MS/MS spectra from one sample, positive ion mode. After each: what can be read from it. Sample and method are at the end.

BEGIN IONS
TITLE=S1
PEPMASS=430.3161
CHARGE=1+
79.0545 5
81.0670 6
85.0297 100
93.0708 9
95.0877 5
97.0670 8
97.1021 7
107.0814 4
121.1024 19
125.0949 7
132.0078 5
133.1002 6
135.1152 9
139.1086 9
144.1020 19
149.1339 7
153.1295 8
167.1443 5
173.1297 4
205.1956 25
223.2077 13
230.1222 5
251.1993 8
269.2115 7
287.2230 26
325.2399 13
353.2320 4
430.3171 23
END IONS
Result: Level 3: CAR 16:1;O2 | C23H43NO6 | [M+H]+. Retention 5.7 min.
Peaks: 79.0545 C6H7+; 93.0708 C7H9+; 97.1021 C7H13+; 144.1020 C7H14NO2+; 205.1956 C15H25+; 251.1993 C16H27O2+; 269.2115 C16H29O3+; 287.2230 C16H31O4+; 325.2399 C22H31NO+•; 353.2320 C20H33O5+ (C3H11NO lost); 430.3171 C23H44NO6+ (precursor)

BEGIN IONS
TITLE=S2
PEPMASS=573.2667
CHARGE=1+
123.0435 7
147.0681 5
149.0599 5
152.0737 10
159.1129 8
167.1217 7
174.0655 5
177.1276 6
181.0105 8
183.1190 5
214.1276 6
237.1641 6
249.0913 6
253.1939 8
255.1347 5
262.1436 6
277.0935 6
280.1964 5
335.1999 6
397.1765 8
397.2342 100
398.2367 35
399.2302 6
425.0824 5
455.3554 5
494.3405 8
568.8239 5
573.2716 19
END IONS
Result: The ion is C29H42NaO10+. Confidence 0.90. Retention 5.7 min.
Peaks: 123.0435 C7H7O2+; 149.0599 C9H9O2+; 177.1276 C12H17O+; 181.0105 C6H6NaO5+; 237.1641 C18H21+; 249.0913 C17H13O2+; 255.1347 C15H20NaO2+; 397.2342 C23H34NaO4+; 573.2716 C29H42NaO10+ (precursor)

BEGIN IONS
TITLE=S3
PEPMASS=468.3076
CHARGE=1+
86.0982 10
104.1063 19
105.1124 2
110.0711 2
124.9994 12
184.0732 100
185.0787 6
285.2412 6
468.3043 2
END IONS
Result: Lipid: LPC 14:0 (C22H46NO7P, [M+H]+). Retention 6.1 min.
Peaks: 104.1063 C5H14NO+; 124.9994 C2H6O4P+; 184.0732 C5H15NO4P+; 285.2412 C17H33O3+; 468.3043 C22H47NO7P+ (precursor)

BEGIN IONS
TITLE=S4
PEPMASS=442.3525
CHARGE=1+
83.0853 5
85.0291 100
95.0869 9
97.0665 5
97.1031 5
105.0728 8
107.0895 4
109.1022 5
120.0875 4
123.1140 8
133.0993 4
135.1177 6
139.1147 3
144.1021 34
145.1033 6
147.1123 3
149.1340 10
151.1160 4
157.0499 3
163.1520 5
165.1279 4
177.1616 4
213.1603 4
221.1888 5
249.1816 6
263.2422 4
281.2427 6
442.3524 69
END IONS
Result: Level 3: CAR 18:1;O | C25H47NO5 | [M+H]+. Only the carbons, unsaturation and extra oxygens of the chain are known. Retention 6.2 min.
Peaks: 83.0853 C6H11+; 85.0291 C4H5O2+; 109.1022 C8H13+; 135.1177 C10H15+; 144.1021 C7H14NO2+; 442.3524 C25H48NO5+ (precursor)

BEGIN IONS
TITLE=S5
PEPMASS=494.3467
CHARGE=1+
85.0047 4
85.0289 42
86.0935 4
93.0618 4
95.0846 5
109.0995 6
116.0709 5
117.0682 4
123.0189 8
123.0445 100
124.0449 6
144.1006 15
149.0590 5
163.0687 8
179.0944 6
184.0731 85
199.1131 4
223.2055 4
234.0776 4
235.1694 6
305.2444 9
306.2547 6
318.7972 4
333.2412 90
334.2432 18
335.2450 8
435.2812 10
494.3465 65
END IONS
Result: Level 3: CAR 21:4;O2 | C28H47NO6 | [M+H]+. Only the carbons, unsaturation and extra oxygens of the chain are known. Retention 6.2 min.
Peaks: 85.0289 C4H5O2+; 95.0846 C7H11+; 116.0709 C5H10NO2+; 123.0445 C7H7O2+; 149.0590 C9H9O2+; 184.0731 C9H12O4+•; 235.1694 C15H23O2+; 333.2412 C21H33O3+; 494.3465 C28H48NO6+ (precursor)

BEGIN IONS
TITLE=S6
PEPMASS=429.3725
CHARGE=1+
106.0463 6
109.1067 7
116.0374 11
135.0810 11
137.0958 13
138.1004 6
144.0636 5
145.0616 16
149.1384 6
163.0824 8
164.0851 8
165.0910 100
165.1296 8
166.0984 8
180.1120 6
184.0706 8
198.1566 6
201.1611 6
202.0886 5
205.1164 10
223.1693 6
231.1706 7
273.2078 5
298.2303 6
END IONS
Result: The ion is C29H49O2+. Confidence 0.98. Retention 6.2 min.
Peaks: 135.0810 C9H11O+; 137.0958 C9H13O+; 165.0910 C10H13O2+; 223.1693 C14H23O2+

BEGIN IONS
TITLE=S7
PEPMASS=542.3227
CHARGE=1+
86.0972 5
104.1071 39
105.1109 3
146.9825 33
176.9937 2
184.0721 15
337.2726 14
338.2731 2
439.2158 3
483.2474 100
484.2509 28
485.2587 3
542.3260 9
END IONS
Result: The ion is C26H50NNaO7P+. Class: Glycerophospholipids. Confidence 0.99. Retention 6.4 min.
Peaks: 86.0972 C5H12N+; 104.1071 C5H14NO+; 146.9825 C2H5NaO4P+; 483.2474 C23H41NaO7P+ (C3H9N lost); 542.3260 C26H50NNaO7P+ (precursor)

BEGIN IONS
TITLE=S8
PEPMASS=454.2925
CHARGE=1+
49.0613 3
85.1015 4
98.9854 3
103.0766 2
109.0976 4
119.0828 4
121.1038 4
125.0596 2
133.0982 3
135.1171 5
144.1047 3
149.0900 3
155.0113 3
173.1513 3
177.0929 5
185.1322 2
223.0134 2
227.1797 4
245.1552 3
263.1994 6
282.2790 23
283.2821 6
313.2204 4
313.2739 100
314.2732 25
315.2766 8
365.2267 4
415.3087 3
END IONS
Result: Level 3: LPE 16:0 | C21H44NO7P | [M+H]+. The spectrum gives chain length, not branching or attachment site. Retention 6.6 min.
Peaks: 135.1171 C10H15+; 282.2790 C18H36NO+; 313.2739 C19H37O3+

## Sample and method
Organism: Mus musculus
MS platform: maXis
Preparation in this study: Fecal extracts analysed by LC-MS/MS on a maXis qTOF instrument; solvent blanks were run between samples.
Sample metadata: time: 24 hours; method: maXis qTOF, LC-MS/MS; material: feces; treatment: antibiotics (ampicillin, vancomycin, neomycin, metronidazole) and bile acid gavage
Dataset: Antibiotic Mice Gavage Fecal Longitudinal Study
